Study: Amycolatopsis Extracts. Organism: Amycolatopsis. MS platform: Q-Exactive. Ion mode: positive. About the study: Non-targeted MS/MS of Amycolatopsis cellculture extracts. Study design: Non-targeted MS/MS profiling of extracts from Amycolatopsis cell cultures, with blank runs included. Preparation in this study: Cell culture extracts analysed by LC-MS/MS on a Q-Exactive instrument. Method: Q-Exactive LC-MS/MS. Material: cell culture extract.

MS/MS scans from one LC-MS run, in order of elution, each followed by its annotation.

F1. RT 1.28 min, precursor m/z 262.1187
m/z 91.054 (14) [C7H7+ (loss of C6H9N3O3)] 130.065 (14) [C9H8N+ (loss of C4H8N2O3)] 147.092 (2) 157.076 (6) [C10H9N2+ (loss of C3H7NO3)] 158.060 (4) 175.087 (28) [C10H11N2O+ (loss of C3H5NO2)] 189.102 (1) 203.082 (61) [C11H11N2O2+ (loss of C2H5NO)] 245.092 (100) [C13H13N2O3+ (loss of NH3)] 262.120 (4) [C13H16N3O3+ precursor].
Which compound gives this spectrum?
Composition C13H16N3O3+; not identified further. Estimated probability 1.00.

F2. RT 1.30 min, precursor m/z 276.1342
m/z 84.045 (21) [C4H6NO+ (loss of C10H12N2O2)] 91.055 (1) 103.055 (1) 120.081 (100) [C8H10N+ (loss of C6H8N2O3)] 186.092 (13) [C12H12NO+ (loss of C2H6N2O2)] 203.118 (2) 231.113 (66) [C13H15N2O2+ (loss of CH3NO)] 259.108 (81) [C14H15N2O3+ (loss of NH3)] 276.133 (4) [C14H18N3O3+ precursor].
Annotation?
Composition C14H18N3O3+; not identified further. Likely class: Carboxylic acids and derivatives. Estimated probability 1.00.
Ranked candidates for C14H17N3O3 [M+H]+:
- Cyclo(S-Phe-S-Gln), NC(=O)CCC1NC(=O)C(Cc2ccccc2)NC1=O, p=0.30
- none of these, p=0.70

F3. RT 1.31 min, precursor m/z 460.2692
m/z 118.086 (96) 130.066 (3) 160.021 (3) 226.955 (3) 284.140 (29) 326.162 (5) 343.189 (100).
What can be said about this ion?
Not annotated.

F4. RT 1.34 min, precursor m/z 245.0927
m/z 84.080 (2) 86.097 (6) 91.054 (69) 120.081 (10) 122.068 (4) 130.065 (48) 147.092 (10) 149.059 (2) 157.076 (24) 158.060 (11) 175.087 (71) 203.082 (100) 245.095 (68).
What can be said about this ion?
No annotation.

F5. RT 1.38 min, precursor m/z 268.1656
m/z 84.081 (5) [C5H10N+ (loss of C8H12N2O3)] 125.071 (7) [C6H9N2O+ (loss of C7H13NO2)] 126.092 (5) [C7H12NO+ (loss of C6H10N2O2)] 181.134 (3) 191.118 (2) 209.129 (100) [C11H17N2O2+ (loss of C2H5NO)] 226.155 (38) [C11H20N3O2+ (loss of C2H2O)] 240.170 (2) 250.155 (2) 268.166 (70) [C13H22N3O3+ precursor].
What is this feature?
Composition C13H22N3O3+; not identified further. Estimated probability 1.00.

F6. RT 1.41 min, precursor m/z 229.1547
m/z 85.040 (7) [C3H5N2O+ (loss of C8H16O2)] 86.097 (56) [C5H12N+ (loss of C6H9NO3)] 96.081 (3) 105.070 (2) 113.035 (6) [C4H5N2O2+ (loss of C7H16O)] 113.107 (6) [C6H13N2+ (loss of C5H8O3)] 116.071 (100) [C5H10NO2+ (loss of C6H11NO)] 141.102 (51) [C7H13N2O+ (loss of C4H8O2)] 158.118 (2) 169.097 (10) [C8H13N2O2+ (loss of C3H8O)] 201.123 (2) 211.108 (60) 229.155 (17) [C11H21N2O3+ precursor].
What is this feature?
C11H21N2O3+; most likely C11H20N2O3 as [M+H]+. No structure assigned. Likely class: Carboxylic acids and derivatives. Estimated probability 0.94.

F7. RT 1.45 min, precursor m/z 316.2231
m/z 86.097 (100) [C5H12N+] 157.097 (8) [C7H13N2O2+ (loss of C8H17NO2)] 185.092 (6) [C8H13N2O3+ (loss of C7H17NO)] 199.181 (53) [C11H23N2O+ (loss of C4H7NO3)] 203.115 (3) 203.140 (9) [C9H19N2O3+ (loss of C6H11NO)] 227.176 (18) [C12H23N2O2+ (loss of C3H7NO2)] 229.155 (11) [C11H21N2O3+ (loss of C4H9NO)].
What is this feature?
C15H30N3O4+; most likely C15H29N3O4 as [M+H]+. No structure assigned. Estimated probability 0.99.
Ranked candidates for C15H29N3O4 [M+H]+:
- Ile-Ile-Ala, CCC(C)C(N)C(=O)NC(C(=O)NC(C)C(=O)O)C(C)CC, p=0.09
- Leu-Leu-Ala, CC(C)CC(N)C(=O)NC(CC(C)C)C(=O)NC(C)C(=O)O, p=0.06
- Ile-Leu-Ala, CCC(C)C(N)C(=O)NC(CC(C)C)C(=O)NC(C)C(=O)O, p=0.06
- Leu-Ile-Ala, CCC(C)C(NC(=O)C(N)CC(C)C)C(=O)NC(C)C(=O)O, p=0.05
- none of these, p=0.74

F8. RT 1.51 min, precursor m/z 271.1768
m/z 84.081 (2) [C5H10N+ (loss of C7H13N3O3)] 86.097 (2) [C5H12N+ (loss of C7H11N3O3)] 97.076 (1) [C5H9N2+ (loss of C7H14N2O3)] 103.054 (4) [C8H7+ (loss of C4H16N4O3)] 105.070 (2) [C8H9+ (loss of C4H14N4O3)] 107.049 (2) [C7H7O+ (loss of C5H16N4O2)] 112.076 (20) [C6H10NO+ (loss of C6H13N3O2)] 112.087 (14) [C5H10N3+ (loss of C7H13NO3)] 112.112 (1) 115.086 (1) [C5H11N2O+ (loss of C7H12N2O2)] 123.055 (4) [C6H7N2O+ (loss of C6H16N2O2)] 128.107 (1) 131.049 (5) [C9H7O+ (loss of C3H16N4O2)] 140.082 (2) [C6H10N3O+ (loss of C6H13NO2)] 149.060 (1) 158.093 (4) [C6H12N3O2+ (loss of C6H11NO)] 174.113 (3) [C8H16NO3+ (loss of C4H7N3)] 182.165 (2) [C10H20N3+ (loss of C2H3NO3)] 207.150 (1) 208.145 (3) [C11H18N3O+ (loss of CH5NO2)] 210.161 (1) 212.128 (1) 225.173 (8) 228.171 (13) [C11H22N3O2+ (loss of HNCO)] 229.155 (1) 253.154 (1) 254.150 (5) [C12H20N3O3+ (loss of NH3)] 271.177 (100) [C12H23N4O3+ precursor].
Annotation?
Best ion formula, uncertain: C12H23N4O3+. Estimated probability 0.79.

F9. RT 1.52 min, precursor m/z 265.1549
m/z 84.081 (100) [C5H10N+ (loss of C9H11NO3)] 86.097 (2) 91.054 (10) [C7H7+ (loss of C7H14N2O3)] 118.086 (1) 120.081 (32) [C8H10N+ (loss of C6H11NO3)] 129.102 (2) 130.086 (7) [C6H12NO2+ (loss of C8H9NO)] 147.113 (3) 202.123 (70) [C13H16NO+ (loss of CH5NO2)] 219.149 (5) [C13H19N2O+ (loss of CH2O2)] 265.155 (39) [C14H21N2O3+ precursor].
Which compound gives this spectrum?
C14H21N2O3+; most likely C14H20N2O3 as [M+H]+. No structure assigned. Likely class: Carboxylic acids and derivatives. Estimated probability 0.98.
Ranked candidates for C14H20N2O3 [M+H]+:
- 2-amino-6-[(2-phenylacetyl)amino]hexanoic acid, NC(CCCCNC(=O)Cc1ccccc1)C(=O)O (in silico), p=0.21
- none of these, p=0.79

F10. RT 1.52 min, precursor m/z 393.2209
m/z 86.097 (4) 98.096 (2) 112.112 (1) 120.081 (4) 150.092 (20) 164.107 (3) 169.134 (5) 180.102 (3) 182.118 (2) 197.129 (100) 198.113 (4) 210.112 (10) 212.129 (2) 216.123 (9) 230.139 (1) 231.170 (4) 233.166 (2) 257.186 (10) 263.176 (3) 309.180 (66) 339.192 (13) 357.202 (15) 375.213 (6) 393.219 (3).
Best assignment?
Unassigned.

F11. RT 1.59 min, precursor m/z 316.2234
m/z 86.097 (100) [C5H12N+] 116.071 (5) [C5H10NO2+] 128.071 (1) 141.066 (1) 146.060 (3) 150.064 (1) 157.097 (1) 173.128 (4) 185.092 (1) 199.181 (41) [C11H23N2O+ (loss of C4H7NO3)] 203.139 (15) [C9H19N2O3+ (loss of C6H11NO)] 215.140 (2) 227.176 (19) [C12H23N2O2+ (loss of C3H7NO2)].
Identity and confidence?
C15H30N3O4+; most likely C15H29N3O4 as [M+H]+. No structure assigned. Likely class: Polypeptides. Estimated probability 0.99.
Ranked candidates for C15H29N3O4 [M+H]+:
- Ile-Ile-Ala, CCC(C)C(N)C(=O)NC(C(=O)NC(C)C(=O)O)C(C)CC, p=0.09
- Leu-Leu-Ala, CC(C)CC(N)C(=O)NC(CC(C)C)C(=O)NC(C)C(=O)O, p=0.06
- Ile-Leu-Ala, CCC(C)C(N)C(=O)NC(CC(C)C)C(=O)NC(C)C(=O)O, p=0.06
- Leu-Ile-Ala, CCC(C)C(NC(=O)C(N)CC(C)C)C(=O)NC(C)C(=O)O, p=0.05
- none of these, p=0.74

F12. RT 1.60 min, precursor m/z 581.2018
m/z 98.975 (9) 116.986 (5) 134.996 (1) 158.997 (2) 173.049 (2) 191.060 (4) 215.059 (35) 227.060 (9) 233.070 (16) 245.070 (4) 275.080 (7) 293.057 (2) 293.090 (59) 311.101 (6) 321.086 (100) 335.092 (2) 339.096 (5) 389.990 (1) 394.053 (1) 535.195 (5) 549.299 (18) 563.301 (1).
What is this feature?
No annotation.

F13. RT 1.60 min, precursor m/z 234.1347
m/z 88.040 (6) 111.044 (1) 114.055 (3) 144.102 (6) 150.078 (100) [C6H8N5+ (loss of C5H8O)] 155.071 (1) 162.077 (4) 173.081 (4) 188.091 (3) 199.098 (6) [C11H11N4+ (loss of H2O + NH3)] 216.124 (11) [C11H14N5+ (loss of H2O)] 217.108 (5) [C11H13N4O+ (loss of NH3)] 234.134 (24) [C11H16N5O+ precursor].
What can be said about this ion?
C11H16N5O+; most likely C11H15N5O as [M+H]+. No structure assigned. Estimated probability 0.96.
Ranked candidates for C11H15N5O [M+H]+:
- 2-methyl-4-[(9-methylpurin-6-yl)amino]but-2-en-1-ol, CC(=CCNc1ncnc2c1ncn2C)CO, p=0.30
- 2-methyl-4-[(7-methylpurin-6-yl)amino]but-2-en-1-ol, CC(=CCNc1ncnc2ncn(C)c12)CO, p=0.04
- CC(=CCNc1ncn(C)c2ncnc1-2)CO (in silico), p=0.04
- CC(=CCN(C)c1ncnc2nc[nH]c12)CO (in silico), p=0.03
- none of these, p=0.59

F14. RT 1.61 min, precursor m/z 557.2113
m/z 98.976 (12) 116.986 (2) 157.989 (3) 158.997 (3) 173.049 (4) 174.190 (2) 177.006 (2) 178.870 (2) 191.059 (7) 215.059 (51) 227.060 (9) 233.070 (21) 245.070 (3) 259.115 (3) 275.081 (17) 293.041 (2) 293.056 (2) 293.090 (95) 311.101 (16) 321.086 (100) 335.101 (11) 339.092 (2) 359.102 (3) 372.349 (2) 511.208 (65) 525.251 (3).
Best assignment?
No annotation.

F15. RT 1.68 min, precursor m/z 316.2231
m/z 86.097 (100) [C5H12N+] 114.091 (5) [C6H12NO+] 116.071 (1) 118.086 (2) 171.149 (28) [C9H19N2O+ (loss of C6H11NO3)] 181.097 (2) 199.144 (15) [C10H19N2O2+ (loss of C5H11NO2)] 199.181 (67) [C11H23N2O+ (loss of C4H7NO3)] 203.139 (7) [C9H19N2O3+ (loss of C6H11NO)] 212.148 (2) 217.155 (3) 227.176 (20) [C12H23N2O2+ (loss of C3H7NO2)] 229.174 (1) 270.182 (1) 271.185 (6).
Which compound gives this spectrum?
C15H30N3O4+; most likely C15H29N3O4 as [M+H]+. No structure assigned. Estimated probability 0.96.
Ranked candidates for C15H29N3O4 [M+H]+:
- Leu-Leu-Ala, CC(C)CC(N)C(=O)NC(CC(C)C)C(=O)NC(C)C(=O)O, p=0.13
- Leu-Ile-Ala, CCC(C)C(NC(=O)C(N)CC(C)C)C(=O)NC(C)C(=O)O, p=0.06
- Ile-Leu-Ala, CCC(C)C(N)C(=O)NC(CC(C)C)C(=O)NC(C)C(=O)O, p=0.05
- Ile-Ile-Ala, CCC(C)C(N)C(=O)NC(C(=O)NC(C)C(=O)O)C(C)CC, p=0.04
- none of these, p=0.72

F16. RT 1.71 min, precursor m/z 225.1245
m/z 81.070 (2) 82.065 (2) 84.045 (60) [C4H6NO+ (loss of C7H11NO2)] 84.081 (2) 86.097 (100) [C5H12N+ (loss of C6H5NO3)] 105.034 (4) [C7H5O+ (loss of C4H12N2O2)] 105.070 (2) 119.049 (2) 121.065 (25) [C8H9O+ (loss of C3H8N2O2)] 128.071 (2) 129.066 (42) [C5H9N2O2+ (loss of C6H8O)] 138.091 (9) [C8H12NO+ (loss of C3H5NO2)] 139.123 (10) [C8H15N2+ (loss of C3H2O3)] 144.057 (2) 147.044 (4) [C9H7O2+ (loss of C2H10N2O)] 161.059 (3) 162.068 (8) 169.134 (6) [C9H17N2O+ (loss of C2O2)] 179.118 (8) [C10H15N2O+ (loss of CH2O2)] 180.103 (17) [C10H14NO2+ (loss of CH3NO)] 190.218 (2) 197.129 (61) [C10H17N2O2+ (loss of CO)] 201.973 (4) 207.084 (4) 207.115 (2) 225.127 (22).
Annotation?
Composition C11H17N2O3+; not identified further. Estimated probability 1.00.
Ranked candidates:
- Pyroglutamylleucine, CC(C)CC(NC(=O)C1CCC(=O)N1)C(=O)O as [M+H-H2O]+, p=0.14
- CC(C)CC1NC(=O)C(CCC(=O)O)NC1=O as [M+H-H2O]+, p=0.13
- CC(C)CC1NC(=O)C2CC(=O)CN2C1=O as [M+H]+ (in silico), p=0.03
- none of these, p=0.70

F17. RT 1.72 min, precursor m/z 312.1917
m/z 86.097 (5) [C5H12N+] 98.097 (5) [C6H12N+] 112.112 (9) [C7H14N+] 113.071 (3) 116.071 (19) [C5H10NO2+ (loss of C10H16N2O2)] 141.139 (4) [C8H17N2+ (loss of C7H9NO4)] 142.086 (1) 144.081 (1) 153.103 (11) [C8H13N2O+ (loss of C7H13NO3)] 169.134 (25) [C9H17N2O+ (loss of C6H9NO3)] 197.129 (33) [C10H17N2O2+ (loss of C5H9NO2)] 199.108 (100) [C9H15N2O3+ (loss of C6H11NO)] 238.156 (1) 282.142 (2) 289.123 (1) 294.180 (1) 312.191 (14) [C15H26N3O4+ precursor].
Annotation?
C15H26N3O4+; most likely C15H25N3O4 as [M+H]+. No structure assigned. Estimated probability 0.87.
Ranked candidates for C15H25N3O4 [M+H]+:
- CC(C)CC1NC(C)N(CC(=O)N2CCCC2C(=O)O)C1=O (in silico), p=0.14
- CC=C(NC(=O)C(N)CC(C)C)C(=O)N1CCCC1C(=O)O (in silico), p=0.03
- none of these, p=0.83

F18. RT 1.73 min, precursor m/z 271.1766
m/z 84.081 (1) [C5H10N+ (loss of C7H13N3O3)] 86.097 (3) [C5H12N+ (loss of C7H11N3O3)] 97.077 (2) [C5H9N2+ (loss of C7H14N2O3)] 112.087 (13) [C5H10N3+ (loss of C7H13NO3)] 115.087 (1) [C5H11N2O+ (loss of C7H12N2O2)] 140.082 (1) [C6H10N3O+ (loss of C6H13NO2)] 153.055 (1) [C8H9O3+ (loss of C4H14N4)] 156.114 (2) [C7H14N3O+ (loss of C5H9NO2)] 158.093 (3) [C6H12N3O2+ (loss of C6H11NO)] 182.165 (1) [C10H20N3+ (loss of C2H3NO3)] 207.150 (3) 208.145 (2) [C11H18N3O+ (loss of CH5NO2)] 212.129 (1) [C11H18NO3+ (loss of CH5N3)] 212.147 (1) 225.172 (5) [C11H21N4O+ (loss of CH2O2)] 228.171 (13) [C11H22N3O2+ (loss of HNCO)] 253.154 (3) 254.150 (5) [C12H20N3O3+ (loss of NH3)] 271.177 (100) [C12H23N4O3+ precursor].
What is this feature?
C12H23N4O3+; most likely C12H22N4O3 as [M+H]+. No structure assigned. Estimated probability 0.86.

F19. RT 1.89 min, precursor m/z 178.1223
m/z 91.054 (16) [C7H7+ (loss of C4H9NO)] 119.049 (55) [C8H7O+ (loss of C3H9N)] 132.081 (2) 160.076 (3) 178.122 (100) [C11H16NO+ precursor].
Which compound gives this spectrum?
Composition C11H16NO+; not identified further. Estimated probability 0.99.
Ranked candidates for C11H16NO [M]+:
- trimethyl(phenacyl)azanium, C[N+](C)(C)CC(=O)c1ccccc1, p=0.19
- [(E)-2-(4-hydroxyphenyl)ethenyl]-trimethylazanium, C[N+](C)(C)C=Cc1ccc(O)cc1, p=0.06
- trimethyl-(4-methylbenzoyl)azanium, Cc1ccc(C(=O)[N+](C)(C)C)cc1, p=0.06
- (2-formylphenyl)methyl-trimethylazanium, C[N+](C)(C)Cc1ccccc1C=O, p=0.04
- none of these, p=0.65

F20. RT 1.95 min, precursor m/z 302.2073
m/z 86.097 (43) [C5H12N+] 102.891 (1) 116.071 (9) [C5H10NO2+ (loss of C9H18N2O2)] 120.081 (1) 126.092 (1) 131.118 (2) 132.102 (38) [C6H14NO2+ (loss of C8H14N2O2)] 143.118 (100) [C7H15N2O+ (loss of C7H13NO3)] 147.117 (1) 157.134 (14) [C8H17N2O+ (loss of C6H11NO3)] 158.118 (4) [C8H16NO2+ (loss of C6H12N2O2)] 169.077 (5) 170.081 (1) 171.011 (2) 171.113 (98) [C8H15N2O2+ (loss of C6H13NO2)] 185.129 (8) [C9H17N2O2+ (loss of C5H11NO2)] 187.038 (1) 203.139 (54) [C9H19N2O3+ (loss of C5H9NO)] 213.066 (2) 256.096 (1) 256.150 (5) 284.109 (2) 284.147 (11) 302.210 (2) [C14H28N3O4+ precursor].
Identity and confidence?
C14H28N3O4+; most likely C14H27N3O4 as [M+H]+. No structure assigned. Likely class: Polypeptides. Estimated probability 0.99.
Ranked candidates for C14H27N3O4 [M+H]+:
- Val-Ala-Ile, CCC(C)C(NC(=O)C(C)NC(=O)C(N)C(C)C)C(=O)O, p=0.12
- Val-Ala-Leu, CC(C)CC(NC(=O)C(C)NC(=O)C(N)C(C)C)C(=O)O, p=0.09
- none of these, p=0.79

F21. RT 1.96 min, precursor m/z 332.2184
m/z 84.044 (3) 86.097 (100) [C5H12N+] 111.092 (4) 118.087 (12) [C5H12NO2+] 120.081 (4) 125.107 (3) 128.107 (32) [C7H14NO+] 132.081 (4) [C9H10N+] 132.102 (14) [C6H14NO2+] 142.123 (31) [C8H16NO+ (loss of C7H14N2O4)] 149.060 (20) [C9H9O2+ (loss of C6H21N3O3)] 152.107 (14) [C9H14NO+ (loss of C6H16N2O4)] 155.118 (5) [C8H15N2O+ (loss of C7H15NO4)] 160.853 (3) 169.134 (9) [C9H17N2O+ (loss of C6H13NO4)] 170.060 (15) [C11H8NO+ (loss of C4H22N2O4)] 173.129 (75) [C8H17N2O2+ (loss of C7H13NO3)] 183.113 (10) [C9H15N2O2+ (loss of C6H15NO3)] 187.144 (66) [C9H19N2O2+ (loss of C6H11NO3)] 197.129 (3) 201.123 (69) [C9H17N2O3+ (loss of C6H13NO2)] 215.139 (65) [C10H19N2O3+ (loss of C5H11NO2)] 219.134 (59) [C9H19N2O4+ (loss of C6H11NO)] 233.150 (48) [C10H21N2O4+ (loss of C5H9NO)] 235.107 (3) 243.134 (3) 308.899 (4) 314.207 (14) [C15H28N3O4+ (loss of H2O)].
Best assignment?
C15H30N3O5+; most likely C15H29N3O5 as [M+H]+. No structure assigned. Estimated probability 0.97.
Ranked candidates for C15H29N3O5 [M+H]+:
- Val-Thr-Ile, CCC(C)C(NC(=O)C(NC(=O)C(N)C(C)C)C(C)O)C(=O)O, p=0.08
- Val-Thr-Leu, CC(C)CC(NC(=O)C(NC(=O)C(N)C(C)C)C(C)O)C(=O)O, p=0.06
- none of these, p=0.86

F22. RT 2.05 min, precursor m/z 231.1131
m/z 81.070 (1) 86.097 (3) 90.055 (1) 102.055 (1) [C4H8NO2+ (loss of C9H7N)] 111.091 (1) 121.065 (3) 130.065 (13) [C9H8N+ indolylmethyl (quinolinium)] 143.073 (1) 144.081 (7) [C10H10N+ (loss of C3H5NO2)] 146.060 (10) [C9H8NO+ (loss of C4H7NO)] 154.065 (6) [C11H8N+ (loss of C2H7NO2)] 157.089 (2) 158.097 (100) [C11H12N+ (loss of C2H3NO2)] 168.081 (17) [C12H10N+ (loss of CH5NO2)] 170.097 (1) [C12H12N+ (loss of CH3NO2)] 185.107 (3) 188.071 (31) [C11H10NO2+ (loss of C2H5N)] 214.087 (36) [C13H12NO2+ (loss of NH3)] 231.113 (28) [C13H15N2O2+ precursor].
Annotation?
Tetrahydroharman-3-carboxylic acid, C13H14N2O2, [M+H]+, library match (level 2). SMILES CC1NC(C(=O)O)Cc2c1[nH]c1ccccc21
